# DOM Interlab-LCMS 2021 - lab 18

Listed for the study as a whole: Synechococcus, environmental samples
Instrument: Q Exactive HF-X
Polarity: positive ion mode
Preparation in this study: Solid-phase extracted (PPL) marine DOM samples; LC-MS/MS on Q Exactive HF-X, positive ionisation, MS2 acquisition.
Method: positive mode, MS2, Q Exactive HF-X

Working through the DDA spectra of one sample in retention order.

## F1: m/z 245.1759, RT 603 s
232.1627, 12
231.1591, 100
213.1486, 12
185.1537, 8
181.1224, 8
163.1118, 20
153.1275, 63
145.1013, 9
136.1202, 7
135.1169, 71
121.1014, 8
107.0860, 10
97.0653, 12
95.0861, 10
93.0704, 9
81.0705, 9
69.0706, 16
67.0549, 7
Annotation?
Likely formula C13H24O4 ([M+H]+, ion C13H25O4+). Class: Fatty Acyls.
Possible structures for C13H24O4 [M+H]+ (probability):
- Dimethyl undecanedioate, COC(=O)CCCCCCCCCC(=O)OC: 14%
- 12-methoxy-12-oxododecanoic acid, COC(=O)CCCCCCCCCCC(=O)O: 4%
- other: 82%
Peaks:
- 231.1591: C12H23O4+ (loss of CH2)
- 213.1486: C12H21O3+ (loss of CH4O)
- 185.1537: C11H21O2+ (loss of C2H4O2)
- 181.1224: C11H17O2+ (loss of C2H8O2)
- 163.1118: C11H15O+ (loss of C2H10O3)
- 153.1275: C10H17O+ (loss of C3H8O3)
- 145.1013: C11H13+
- 135.1169: C10H15+
- 121.1014: C9H13+
- 107.0860: C8H11+
- 97.0653: C6H9O+
- 95.0861: C7H11+
- 93.0704: C7H9+
- 81.0705: C6H9+
- 69.0706: C5H9+
- 67.0549: C5H7+

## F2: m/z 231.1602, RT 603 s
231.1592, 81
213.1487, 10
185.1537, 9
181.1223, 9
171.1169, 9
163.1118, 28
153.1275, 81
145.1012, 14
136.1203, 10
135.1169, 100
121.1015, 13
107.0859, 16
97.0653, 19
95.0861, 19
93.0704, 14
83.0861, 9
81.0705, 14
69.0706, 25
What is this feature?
Composition C12H23O4+; not identified further.
Peaks:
- 231.1592: C12H23O4+ (precursor)
- 213.1487: C12H21O3+ (loss of H2O)
- 185.1537: C11H21O2+ (loss of CH2O2)
- 181.1223: C11H17O2+ (loss of CH6O2)
- 163.1118: C11H15O+ (loss of CH8O3)
- 153.1275: C10H17O+ (loss of C2H6O3)
- 145.1012: C11H13+ (loss of CH10O4)
- 135.1169: C10H15+ (loss of C2H8O4)
- 121.1015: C9H13+
- 107.0859: C8H11+
- 97.0653: C6H9O+
- 95.0861: C7H11+
- 93.0704: C7H9+
- 83.0861: C6H11+
- 81.0705: C6H9+
- 69.0706: C5H9+

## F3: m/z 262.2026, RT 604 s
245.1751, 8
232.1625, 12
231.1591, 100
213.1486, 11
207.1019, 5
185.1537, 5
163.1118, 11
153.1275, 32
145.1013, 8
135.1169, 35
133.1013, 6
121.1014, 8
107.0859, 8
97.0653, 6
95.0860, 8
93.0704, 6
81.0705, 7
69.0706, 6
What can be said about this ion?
Likely formula C13H24O4 ([M+NH4]+, ion C13H28NO4+).
Possible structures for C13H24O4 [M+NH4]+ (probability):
- Dimethyl undecanedioate, COC(=O)CCCCCCCCCC(=O)OC: 52%
- Brassylic acid, O=C(O)CCCCCCCCCCCC(=O)O: 3%
- 12-methoxy-12-oxododecanoic acid, COC(=O)CCCCCCCCCCC(=O)O: 3%
- other: 42%
Peaks:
- 245.1751: C13H25O4+ (loss of NH3)
- 231.1591: C12H23O4+ (loss of CH5N)
- 213.1486: C12H21O3+ (loss of CH7NO)
- 185.1537: C11H21O2+ (loss of C2H7NO2)
- 163.1118: C11H15O+ (loss of C2H13NO3)
- 153.1275: C10H17O+
- 145.1013: C11H13+
- 135.1169: C10H15+
- 133.1013: C10H13+
- 121.1014: C9H13+
- 107.0859: C8H11+
- 97.0653: C6H9O+
- 95.0860: C7H11+
- 93.0704: C7H9+
- 81.0705: C6H9+
- 69.0706: C5H9+

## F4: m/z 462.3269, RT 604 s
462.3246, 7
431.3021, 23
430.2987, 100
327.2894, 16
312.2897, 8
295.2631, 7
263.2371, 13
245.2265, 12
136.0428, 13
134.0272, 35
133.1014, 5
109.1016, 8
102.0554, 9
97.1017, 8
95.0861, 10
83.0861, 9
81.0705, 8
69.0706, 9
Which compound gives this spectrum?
Likely formula C24H47NO5S ([M+H]+, ion C24H48NO5S+).
Peaks:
- 462.3246: C24H48NO5S+ (precursor)
- 430.2987: C23H44NO4S+ (loss of CH4O)
- 327.2894: C20H39O3+
- 312.2897: C19H38NO2+
- 295.2631: C19H35O2+
- 263.2371: C18H31O+
- 245.2265: C18H29+
- 136.0428: C4H10NO2S+
- 134.0272: C4H8NO2S+
- 133.1014: C10H13+
- 109.1016: C8H13+
- 102.0554: C4H8NO2+
- 97.1017: C7H13+
- 95.0861: C7H11+
- 83.0861: C6H11+
- 81.0705: C6H9+
- 69.0706: C5H9+

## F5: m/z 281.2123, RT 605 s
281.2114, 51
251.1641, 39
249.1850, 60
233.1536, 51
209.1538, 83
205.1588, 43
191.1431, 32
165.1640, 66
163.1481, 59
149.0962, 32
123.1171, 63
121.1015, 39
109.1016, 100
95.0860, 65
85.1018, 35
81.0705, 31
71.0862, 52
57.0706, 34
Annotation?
Composition C17H29O3+; not identified further.
Peaks:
- 281.2114: C17H29O3+ (precursor)
- 251.1641: C15H23O3+ (loss of C2H6)
- 249.1850: C16H25O2+ (loss of CH4O)
- 233.1536: C15H21O2+ (loss of C2H8O)
- 209.1538: C13H21O2+ (loss of C4H8O)
- 205.1588: C14H21O+ (loss of C3H8O2)
- 191.1431: C13H19O+ (loss of C4H10O2)
- 165.1640: C12H21+
- 163.1481: C12H19+
- 149.0962: C10H13O+
- 123.1171: C9H15+
- 121.1015: C9H13+
- 109.1016: C8H13+
- 95.0860: C7H11+
- 85.1018: C6H13+
- 81.0705: C6H9+
- 71.0862: C5H11+
- 57.0706: C4H9+

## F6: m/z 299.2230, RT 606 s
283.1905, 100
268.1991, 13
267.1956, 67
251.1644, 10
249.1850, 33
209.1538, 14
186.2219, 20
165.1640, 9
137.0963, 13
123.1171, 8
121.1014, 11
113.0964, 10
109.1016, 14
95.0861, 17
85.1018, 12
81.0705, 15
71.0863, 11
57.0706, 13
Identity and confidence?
Likely formula C17H30O4 ([M+H]+, ion C17H31O4+).
Peaks:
- 283.1905: C16H27O4+ (loss of CH4)
- 267.1956: C16H27O3+ (loss of CH4O)
- 251.1644: C15H23O3+ (loss of C2H8O)
- 249.1850: C16H25O2+ (loss of CH6O2)
- 209.1538: C13H21O2+ (loss of C4H10O2)
- 165.1640: C12H21+
- 137.0963: C9H13O+
- 123.1171: C9H15+
- 121.1014: C9H13+
- 113.0964: C7H13O+
- 109.1016: C8H13+
- 95.0861: C7H11+
- 85.1018: C6H13+
- 81.0705: C6H9+
- 71.0863: C5H11+
- 57.0706: C4H9+

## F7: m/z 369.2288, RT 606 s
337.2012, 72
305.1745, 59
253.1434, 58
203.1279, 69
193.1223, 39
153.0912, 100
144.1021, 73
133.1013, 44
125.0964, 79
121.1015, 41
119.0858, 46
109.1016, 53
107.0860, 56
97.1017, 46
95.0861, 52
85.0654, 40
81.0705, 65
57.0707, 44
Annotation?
Composition C20H33O6+; not identified further.
Peaks:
- 337.2012: C19H29O5+ (loss of CH4O)
- 305.1745: C18H25O4+ (loss of C2H8O2)
- 253.1434: C14H21O4+
- 203.1279: C10H19O4+
- 193.1223: C12H17O2+
- 153.0912: C9H13O2+
- 133.1013: C10H13+
- 125.0964: C8H13O+
- 121.1015: C9H13+
- 119.0858: C9H11+
- 109.1016: C8H13+
- 107.0860: C8H11+
- 97.1017: C7H13+
- 95.0861: C7H11+
- 85.0654: C5H9O+
- 81.0705: C6H9+
- 57.0707: C4H9+

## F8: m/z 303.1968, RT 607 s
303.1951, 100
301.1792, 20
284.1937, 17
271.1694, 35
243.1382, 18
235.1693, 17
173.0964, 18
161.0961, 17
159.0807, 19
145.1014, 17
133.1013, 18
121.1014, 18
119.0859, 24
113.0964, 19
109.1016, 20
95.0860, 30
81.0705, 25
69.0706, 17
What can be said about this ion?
Composition C19H27O3+; not identified further.
Peaks:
- 303.1951: C19H27O3+ (precursor)
- 271.1694: C18H23O2+ (loss of CH4O)
- 243.1382: C16H19O2+ (loss of C3H8O)
- 235.1693: C15H23O2+ (loss of C4H4O)
- 173.0964: C12H13O+
- 161.0961: C11H13O+
- 159.0807: C11H11O+
- 145.1014: C11H13+
- 133.1013: C10H13+
- 121.1014: C9H13+
- 119.0859: C9H11+
- 113.0964: C7H13O+
- 109.1016: C8H13+
- 95.0860: C7H11+
- 81.0705: C6H9+
- 69.0706: C5H9+

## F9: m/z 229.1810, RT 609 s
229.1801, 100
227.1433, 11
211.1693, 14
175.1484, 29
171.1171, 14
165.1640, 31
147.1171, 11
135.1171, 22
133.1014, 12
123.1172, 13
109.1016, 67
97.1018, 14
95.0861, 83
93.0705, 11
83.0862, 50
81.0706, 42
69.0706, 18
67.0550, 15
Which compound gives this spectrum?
Composition C13H25O3+; not identified further.
Peaks:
- 229.1801: C13H25O3+ (precursor)
- 211.1693: C13H23O2+ (loss of H2O)
- 175.1484: C13H19+ (loss of 3 H2O)
- 165.1640: C12H21+ (loss of CH2O2 + H2O)
- 147.1171: C11H15+ (loss of C2H10O3)
- 135.1171: C10H15+ (loss of C3H10O3)
- 133.1014: C10H13+ (loss of C3H12O3)
- 123.1172: C9H15+
- 109.1016: C8H13+
- 97.1018: C7H13+
- 95.0861: C7H11+
- 93.0705: C7H9+
- 83.0862: C6H11+
- 81.0706: C6H9+
- 69.0706: C5H9+
- 67.0550: C5H7+

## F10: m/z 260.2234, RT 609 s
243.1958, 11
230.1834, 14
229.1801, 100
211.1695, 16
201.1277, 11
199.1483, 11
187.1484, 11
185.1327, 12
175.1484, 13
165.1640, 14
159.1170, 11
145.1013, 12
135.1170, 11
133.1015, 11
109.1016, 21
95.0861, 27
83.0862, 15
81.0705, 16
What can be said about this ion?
Likely formula C14H26O3 ([M+NH4]+, ion C14H30NO3+).
Peaks:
- 243.1958: C14H27O3+ (loss of NH3)
- 229.1801: C13H25O3+ (loss of CH5N)
- 211.1695: C13H23O2+ (loss of CH7NO)
- 175.1484: C13H19+ (loss of CH11NO3)
- 165.1640: C12H21+ (loss of C2H9NO3)
- 135.1170: C10H15+
- 133.1015: C10H13+
- 109.1016: C8H13+
- 95.0861: C7H11+
- 83.0862: C6H11+
- 81.0705: C6H9+

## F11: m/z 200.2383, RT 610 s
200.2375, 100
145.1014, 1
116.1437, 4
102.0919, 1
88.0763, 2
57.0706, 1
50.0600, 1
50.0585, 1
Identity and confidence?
Composition C13H30N+; not identified further. Class: Organonitrogen compounds.
Peaks:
- 200.2375: C13H30N+ (precursor)
- 116.1437: C7H18N+ (loss of C6H12)
- 57.0706: C4H9+

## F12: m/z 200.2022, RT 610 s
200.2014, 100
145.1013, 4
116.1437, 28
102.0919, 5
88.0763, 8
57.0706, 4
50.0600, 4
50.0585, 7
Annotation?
Likely formula C12H25NO ([M+H]+, ion C12H26NO+).
Possible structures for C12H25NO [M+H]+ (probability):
- Dodecanamide, CCCCCCCCCCCC(N)=O: 19%
- N-heptyl-3-methylbutanamide, CCCCCCCNC(=O)CC(C)C: 10%
- N-heptylpentanamide, CCCCCCCNC(=O)CCCC: 5%
- other: 66%
Peaks:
- 200.2014: C12H26NO+ (precursor)
- 116.1437: C7H18N+ (loss of C5H8O)
- 102.0919: C5H12NO+ (loss of C7H14)
- 88.0763: C4H10NO+
- 57.0706: C4H9+

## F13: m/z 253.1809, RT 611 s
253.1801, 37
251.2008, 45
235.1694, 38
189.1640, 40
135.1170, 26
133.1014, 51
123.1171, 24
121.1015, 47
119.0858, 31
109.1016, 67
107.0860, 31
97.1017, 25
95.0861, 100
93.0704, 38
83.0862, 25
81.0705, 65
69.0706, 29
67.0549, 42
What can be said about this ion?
Composition C15H25O3+; not identified further.
Peaks:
- 253.1801: C15H25O3+ (precursor)
- 235.1694: C15H23O2+ (loss of H2O)
- 189.1640: C14H21+ (loss of CH2O2 + H2O)
- 135.1170: C10H15+
- 133.1014: C10H13+
- 123.1171: C9H15+
- 121.1015: C9H13+
- 119.0858: C9H11+
- 109.1016: C8H13+
- 107.0860: C8H11+
- 97.1017: C7H13+
- 95.0861: C7H11+
- 93.0704: C7H9+
- 83.0862: C6H11+
- 81.0705: C6H9+
- 69.0706: C5H9+
- 67.0549: C5H7+

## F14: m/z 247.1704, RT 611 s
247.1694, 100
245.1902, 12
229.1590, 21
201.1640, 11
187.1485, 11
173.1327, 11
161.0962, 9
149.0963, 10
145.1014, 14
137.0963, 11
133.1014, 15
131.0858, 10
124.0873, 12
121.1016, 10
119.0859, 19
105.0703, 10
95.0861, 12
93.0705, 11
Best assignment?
Composition C16H23O2+; not identified further.
Peaks:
- 247.1694: C16H23O2+ (precursor)
- 229.1590: C16H21O+ (loss of H2O)
- 201.1640: C15H21+ (loss of CH2O2)
- 187.1485: C14H19+ (loss of C2H4O2)
- 173.1327: C13H17+ (loss of C3H6O2)
- 161.0962: C11H13O+ (loss of C5H10O)
- 149.0963: C10H13O+ (loss of C6H10O)
- 145.1014: C11H13+
- 137.0963: C9H13O+
- 133.1014: C10H13+
- 131.0858: C10H11+
- 121.1016: C9H13+
- 119.0859: C9H11+
- 105.0703: C8H9+
- 95.0861: C7H11+
- 93.0705: C7H9+

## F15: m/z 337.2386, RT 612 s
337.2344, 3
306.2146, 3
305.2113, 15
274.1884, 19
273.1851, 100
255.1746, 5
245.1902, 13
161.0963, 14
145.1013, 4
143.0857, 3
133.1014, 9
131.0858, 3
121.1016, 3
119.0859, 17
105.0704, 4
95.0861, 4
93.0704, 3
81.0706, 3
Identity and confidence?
Likely formula C20H32O4 ([M+H]+, ion C20H33O4+).
Peaks:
- 337.2344: C20H33O4+ (precursor)
- 305.2113: C19H29O3+ (loss of CH4O)
- 273.1851: C18H25O2+ (loss of C2H8O2)
- 255.1746: C18H23O+ (loss of C2H10O3)
- 245.1902: C17H25O+ (loss of C3H8O3)
- 161.0963: C11H13O+
- 133.1014: C10H13+
- 119.0859: C9H11+

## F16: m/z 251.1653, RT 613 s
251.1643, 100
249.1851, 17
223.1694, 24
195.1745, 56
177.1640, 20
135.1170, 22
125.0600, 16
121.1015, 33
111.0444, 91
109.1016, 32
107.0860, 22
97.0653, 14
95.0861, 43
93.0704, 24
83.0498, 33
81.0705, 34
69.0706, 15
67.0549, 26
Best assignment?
Composition C15H23O3+; not identified further.
Peaks:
- 251.1643: C15H23O3+ (precursor)
- 223.1694: C14H23O2+ (loss of CO)
- 195.1745: C13H23O+ (loss of C2O2)
- 177.1640: C13H21+ (loss of C2H2O3)
- 135.1170: C10H15+
- 125.0600: C7H9O2+
- 121.1015: C9H13+
- 111.0444: C6H7O2+
- 109.1016: C8H13+
- 107.0860: C8H11+
- 97.0653: C6H9O+
- 95.0861: C7H11+
- 93.0704: C7H9+
- 83.0498: C5H7O+
- 81.0705: C6H9+
- 69.0706: C5H9+
- 67.0549: C5H7+

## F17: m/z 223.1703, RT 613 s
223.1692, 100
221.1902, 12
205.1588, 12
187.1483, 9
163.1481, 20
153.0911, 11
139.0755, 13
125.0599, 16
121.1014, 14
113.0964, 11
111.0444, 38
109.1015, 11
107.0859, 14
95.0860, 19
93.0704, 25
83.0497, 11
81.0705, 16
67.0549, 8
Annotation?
Composition C14H23O2+; not identified further. Possibly an in-source product of F16.
Peaks:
- 223.1692: C14H23O2+ (precursor)
- 205.1588: C14H21O+ (loss of H2O)
- 187.1483: C14H19+ (loss of 2 H2O)
- 163.1481: C12H19+ (loss of C2H4O2)
- 153.0911: C9H13O2+ (loss of C5H10)
- 139.0755: C8H11O2+ (loss of C6H12)
- 125.0599: C7H9O2+ (loss of C7H14)
- 121.1014: C9H13+
- 113.0964: C7H13O+
- 111.0444: C6H7O2+
- 109.1015: C8H13+
- 107.0859: C8H11+
- 95.0860: C7H11+
- 93.0704: C7H9+
- 83.0497: C5H7O+
- 81.0705: C6H9+
- 67.0549: C5H7+

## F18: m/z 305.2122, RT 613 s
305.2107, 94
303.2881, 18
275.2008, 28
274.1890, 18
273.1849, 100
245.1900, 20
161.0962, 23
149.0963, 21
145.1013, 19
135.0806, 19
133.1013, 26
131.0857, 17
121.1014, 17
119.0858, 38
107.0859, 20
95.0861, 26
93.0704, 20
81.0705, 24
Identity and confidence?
Composition C19H29O3+; not identified further.
Peaks:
- 305.2107: C19H29O3+ (precursor)
- 275.2008: C18H27O2+ (loss of CH2O)
- 273.1849: C18H25O2+ (loss of CH4O)
- 245.1900: C17H25O+ (loss of C2H4O2)
- 161.0962: C11H13O+
- 149.0963: C10H13O+
- 145.1013: C11H13+
- 135.0806: C9H11O+
- 133.1013: C10H13+
- 131.0857: C10H11+
- 121.1014: C9H13+
- 119.0858: C9H11+
- 107.0859: C8H11+
- 95.0861: C7H11+
- 93.0704: C7H9+
- 81.0705: C6H9+

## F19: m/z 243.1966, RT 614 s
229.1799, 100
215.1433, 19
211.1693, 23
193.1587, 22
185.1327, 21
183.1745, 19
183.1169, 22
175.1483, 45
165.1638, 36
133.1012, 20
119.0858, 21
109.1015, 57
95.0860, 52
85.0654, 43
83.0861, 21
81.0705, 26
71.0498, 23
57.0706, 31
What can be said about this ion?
Likely formula C14H26O3 ([M+H]+, ion C14H27O3+).
Possible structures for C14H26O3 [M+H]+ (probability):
- methyl 11-oxotridecanoate, CCC(=O)CCCCCCCCCC(=O)OC: 13%
- other: 87%
Peaks:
- 229.1799: C13H25O3+ (loss of CH2)
- 211.1693: C13H23O2+ (loss of CH4O)
- 193.1587: C13H21O+ (loss of CH6O2)
- 183.1745: C12H23O+ (loss of C2H4O2)
- 175.1483: C13H19+ (loss of CH8O3)
- 165.1638: C12H21+ (loss of C2H6O3)
- 133.1012: C10H13+
- 119.0858: C9H11+
- 109.1015: C8H13+
- 95.0860: C7H11+
- 85.0654: C5H9O+
- 83.0861: C6H11+
- 81.0705: C6H9+
- 71.0498: C4H7O+
- 57.0706: C4H9+

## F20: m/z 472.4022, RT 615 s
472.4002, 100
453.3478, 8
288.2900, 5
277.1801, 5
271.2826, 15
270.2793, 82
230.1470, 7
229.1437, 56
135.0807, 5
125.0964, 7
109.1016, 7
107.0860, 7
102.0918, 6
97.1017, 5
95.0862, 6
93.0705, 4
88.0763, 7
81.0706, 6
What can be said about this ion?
Composition C27H54NO5+; not identified further.
Peaks:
- 472.4002: C27H54NO5+ (precursor)
- 288.2900: C17H38NO2+
- 270.2793: C17H36NO+
- 229.1437: C12H21O4+
- 135.0807: C9H11O+
- 125.0964: C8H13O+
- 109.1016: C8H13+
- 107.0860: C8H11+
- 97.1017: C7H13+
- 95.0862: C7H11+
- 93.0705: C7H9+
- 81.0706: C6H9+

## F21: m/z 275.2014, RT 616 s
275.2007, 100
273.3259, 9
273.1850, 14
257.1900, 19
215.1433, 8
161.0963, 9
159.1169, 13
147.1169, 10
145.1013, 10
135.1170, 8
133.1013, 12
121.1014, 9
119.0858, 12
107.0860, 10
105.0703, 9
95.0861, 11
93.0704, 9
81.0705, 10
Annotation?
Composition C18H27O2+; not identified further. Class: Fatty Acyls. May be an in-source fragment of F18.
Peaks:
- 275.2007: C18H27O2+ (precursor)
- 257.1900: C18H25O+ (loss of H2O)
- 215.1433: C15H19O+ (loss of C3H8O)
- 161.0963: C11H13O+
- 159.1169: C12H15+
- 147.1169: C11H15+
- 145.1013: C11H13+
- 135.1170: C10H15+
- 133.1013: C10H13+
- 121.1014: C9H13+
- 119.0858: C9H11+
- 107.0860: C8H11+
- 105.0703: C8H9+
- 95.0861: C7H11+
- 93.0704: C7H9+
- 81.0705: C6H9+

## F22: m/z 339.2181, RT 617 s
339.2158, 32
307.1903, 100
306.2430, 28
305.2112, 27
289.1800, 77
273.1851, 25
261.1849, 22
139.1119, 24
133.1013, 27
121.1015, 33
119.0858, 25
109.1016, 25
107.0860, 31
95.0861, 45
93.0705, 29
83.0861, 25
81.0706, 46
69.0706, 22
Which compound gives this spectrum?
Composition C19H31O5+; not identified further.
Peaks:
- 339.2158: C19H31O5+ (precursor)
- 307.1903: C18H27O4+ (loss of CH4O)
- 289.1800: C18H25O3+ (loss of CH6O2)
- 273.1851: C18H25O2+ (loss of CH6O3)
- 261.1849: C17H25O2+ (loss of C2H6O3)
- 139.1119: C9H15O+
- 133.1013: C10H13+
- 121.1015: C9H13+
- 119.0858: C9H11+
- 109.1016: C8H13+
- 107.0860: C8H11+
- 95.0861: C7H11+
- 93.0705: C7H9+
- 83.0861: C6H11+
- 81.0706: C6H9+
- 69.0706: C5H9+

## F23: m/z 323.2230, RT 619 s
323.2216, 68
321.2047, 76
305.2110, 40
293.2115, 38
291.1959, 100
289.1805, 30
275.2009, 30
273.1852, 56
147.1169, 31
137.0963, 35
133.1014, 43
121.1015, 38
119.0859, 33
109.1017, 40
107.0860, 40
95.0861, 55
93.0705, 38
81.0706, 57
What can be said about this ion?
Composition C19H31O4+; not identified further.
Peaks:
- 323.2216: C19H31O4+ (precursor)
- 305.2110: C19H29O3+ (loss of H2O)
- 293.2115: C18H29O3+ (loss of CH2O)
- 291.1959: C18H27O3+ (loss of CH4O)
- 289.1805: C18H25O3+ (loss of CH6O)
- 275.2009: C18H27O2+ (loss of CH4O2)
- 273.1852: C18H25O2+ (loss of CH6O2)
- 147.1169: C11H15+
- 137.0963: C9H13O+
- 133.1014: C10H13+
- 121.1015: C9H13+
- 119.0859: C9H11+
- 109.1017: C8H13+
- 107.0860: C8H11+
- 95.0861: C7H11+
- 93.0705: C7H9+
- 81.0706: C6H9+

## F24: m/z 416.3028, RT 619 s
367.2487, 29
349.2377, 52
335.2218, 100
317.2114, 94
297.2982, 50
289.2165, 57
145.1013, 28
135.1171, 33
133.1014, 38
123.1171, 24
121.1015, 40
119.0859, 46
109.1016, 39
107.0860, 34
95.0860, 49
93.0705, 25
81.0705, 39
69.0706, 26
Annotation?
Likely formula C22H38O6 ([M+NH4]+, ion C22H42NO6+).
Peaks:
- 367.2487: C21H35O5+ (loss of CH7NO)
- 349.2377: C21H33O4+ (loss of CH9NO2)
- 335.2218: C20H31O4+ (loss of C2H11NO2)
- 317.2114: C20H29O3+ (loss of C2H13NO3)
- 289.2165: C19H29O2+
- 145.1013: C11H13+
- 135.1171: C10H15+
- 133.1014: C10H13+
- 123.1171: C9H15+
- 121.1015: C9H13+
- 119.0859: C9H11+
- 109.1016: C8H13+
- 107.0860: C8H11+
- 95.0860: C7H11+
- 93.0705: C7H9+
- 81.0705: C6H9+
- 69.0706: C5H9+

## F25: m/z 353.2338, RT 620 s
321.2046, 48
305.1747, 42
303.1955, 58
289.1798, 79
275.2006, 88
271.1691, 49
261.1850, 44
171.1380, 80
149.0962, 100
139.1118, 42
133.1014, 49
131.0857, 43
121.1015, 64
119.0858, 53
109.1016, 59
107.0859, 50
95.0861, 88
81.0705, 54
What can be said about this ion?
Composition C20H33O5+; not identified further.
Peaks:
- 305.1747: C18H25O4+ (loss of C2H8O)
- 303.1955: C19H27O3+ (loss of CH6O2)
- 289.1798: C18H25O3+ (loss of C2H8O2)
- 275.2006: C18H27O2+ (loss of C2H6O3)
- 271.1691: C18H23O2+ (loss of C2H10O3)
- 261.1850: C17H25O2+ (loss of C3H8O3)
- 171.1380: C10H19O2+
- 149.0962: C10H13O+
- 139.1118: C9H15O+
- 133.1014: C10H13+
- 131.0857: C10H11+
- 121.1015: C9H13+
- 119.0858: C9H11+
- 109.1016: C8H13+
- 107.0859: C8H11+
- 95.0861: C7H11+
- 81.0705: C6H9+

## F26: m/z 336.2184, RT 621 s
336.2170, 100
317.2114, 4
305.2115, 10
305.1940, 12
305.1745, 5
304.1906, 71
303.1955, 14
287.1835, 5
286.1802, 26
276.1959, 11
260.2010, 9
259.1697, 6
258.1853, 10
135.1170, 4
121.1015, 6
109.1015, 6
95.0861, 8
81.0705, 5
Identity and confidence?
Composition C19H30NO4+; not identified further.
Peaks:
- 336.2170: C19H30NO4+ (precursor)
- 305.1745: C18H25O4+ (loss of CH5N)
- 304.1906: C18H26NO3+ (loss of CH4O)
- 286.1802: C18H24NO2+ (loss of CH6O2)
- 276.1959: C17H26NO2+ (loss of C2H4O2)
- 260.2010: C17H26NO+ (loss of C2H4O3)
- 259.1697: C17H23O2+ (loss of C2H7NO2)
- 258.1853: C17H24NO+ (loss of C2H6O3)
- 135.1170: C10H15+
- 121.1015: C9H13+
- 109.1015: C8H13+
- 95.0861: C7H11+
- 81.0705: C6H9+

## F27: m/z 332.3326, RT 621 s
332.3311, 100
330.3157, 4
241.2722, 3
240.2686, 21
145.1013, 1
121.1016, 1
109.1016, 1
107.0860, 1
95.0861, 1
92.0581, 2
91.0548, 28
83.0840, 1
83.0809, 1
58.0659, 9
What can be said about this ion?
Composition C23H42N+; not identified further. Class: Benzene and substituted derivatives.
Peaks:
- 332.3311: C23H42N+ (precursor)
- 240.2686: C16H34N+ (loss of C7H8)
- 91.0548: C7H7+
- 58.0659: C3H8N+

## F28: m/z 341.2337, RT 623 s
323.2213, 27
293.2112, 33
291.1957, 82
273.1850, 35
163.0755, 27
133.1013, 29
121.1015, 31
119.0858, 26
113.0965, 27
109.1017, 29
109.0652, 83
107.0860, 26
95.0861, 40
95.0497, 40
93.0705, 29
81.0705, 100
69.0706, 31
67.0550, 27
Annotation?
Composition C19H33O5+; not identified further.
Peaks:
- 323.2213: C19H31O4+ (loss of H2O)
- 293.2112: C18H29O3+ (loss of CH4O2)
- 291.1957: C18H27O3+ (loss of CH6O2)
- 273.1850: C18H25O2+ (loss of CH8O3)
- 163.0755: C10H11O2+
- 133.1013: C10H13+
- 121.1015: C9H13+
- 119.0858: C9H11+
- 113.0965: C7H13O+
- 109.1017: C8H13+
- 109.0652: C7H9O+
- 107.0860: C8H11+
- 95.0861: C7H11+
- 95.0497: C6H7O+
- 93.0705: C7H9+
- 81.0705: C6H9+
- 69.0706: C5H9+
- 67.0550: C5H7+

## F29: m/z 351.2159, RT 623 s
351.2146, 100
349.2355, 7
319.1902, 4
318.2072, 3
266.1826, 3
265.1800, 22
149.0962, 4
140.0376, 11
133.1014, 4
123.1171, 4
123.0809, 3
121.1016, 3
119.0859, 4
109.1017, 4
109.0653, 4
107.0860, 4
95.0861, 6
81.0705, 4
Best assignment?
Likely formula C18H32O5 ([M+Na]+, ion C18H32NaO5+). Another ion of the same compound would help confirm this.
Peaks:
- 351.2146: C18H32NaO5+ (precursor)
- 319.1902: C17H28NaO4+ (loss of CH4O)
- 265.1800: C16H25O3+ (loss of C2H7NaO2)
- 149.0962: C10H13O+
- 133.1014: C10H13+
- 123.1171: C9H15+
- 123.0809: C8H11O+
- 121.1016: C9H13+
- 119.0859: C9H11+
- 109.1017: C8H13+
- 109.0653: C7H9O+
- 107.0860: C8H11+
- 95.0861: C7H11+
- 81.0705: C6H9+
